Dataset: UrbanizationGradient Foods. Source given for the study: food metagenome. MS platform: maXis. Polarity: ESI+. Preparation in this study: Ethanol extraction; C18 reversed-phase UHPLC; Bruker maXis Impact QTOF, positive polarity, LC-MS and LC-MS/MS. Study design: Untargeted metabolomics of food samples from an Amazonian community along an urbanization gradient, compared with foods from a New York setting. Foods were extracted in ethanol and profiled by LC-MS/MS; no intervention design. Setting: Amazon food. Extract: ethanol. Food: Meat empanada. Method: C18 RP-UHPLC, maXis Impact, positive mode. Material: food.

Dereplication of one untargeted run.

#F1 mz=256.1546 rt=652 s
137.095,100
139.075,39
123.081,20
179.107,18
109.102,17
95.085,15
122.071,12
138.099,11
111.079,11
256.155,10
Composition C13H22NO4+; not identified further. Confidence 0.97.
Annotated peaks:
  95.085 C7H11+
  109.102 C8H13+
  111.079 C7H11O+
  137.095 C9H13O+
  139.075 C8H11O2+
  179.107 C11H15O2+ (C2H7NO2 lost)
  256.155 precursor

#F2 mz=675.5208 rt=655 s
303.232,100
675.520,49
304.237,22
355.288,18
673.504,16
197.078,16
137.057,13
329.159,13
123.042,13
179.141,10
Unknown.

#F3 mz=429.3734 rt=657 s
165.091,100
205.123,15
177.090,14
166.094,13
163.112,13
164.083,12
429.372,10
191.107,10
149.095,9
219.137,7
Composition C29H49O2+; not identified further. Confidence 0.98.
Annotated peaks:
  149.095 C10H13O+
  163.112 C11H15O+
  164.083 C10H12O2+•
  165.091 C10H13O2+
  177.090 C11H13O2+
  191.107 C12H15O2+
  205.123 C13H17O2+
  219.137 C14H19O2+
  429.372 precursor

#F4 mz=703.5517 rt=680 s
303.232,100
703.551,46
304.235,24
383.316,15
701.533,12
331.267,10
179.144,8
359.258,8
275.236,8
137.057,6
No annotation.

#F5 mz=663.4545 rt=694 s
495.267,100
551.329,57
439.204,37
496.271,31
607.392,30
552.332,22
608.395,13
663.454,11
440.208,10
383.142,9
C42H63O4P, seen as [M+H]+. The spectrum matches Tris(2,4-di-tert-butylphenyl)phosphate, CC(C)(C)c1ccc(OP(=O)(Oc2ccc(C(C)(C)C)cc2C(C)(C)C)Oc2ccc(C(C)(C)C)cc2C(C)(C)C)c(C(C)(C)C)c1 (MSI level 2).
Annotated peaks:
  383.142 C22H24O4P+
  439.204 C26H32O4P+
  495.267 C30H40O4P+
  551.329 C34H48O4P+
  607.392 C38H56O4P+ (C4H8 lost)
  663.454 precursor
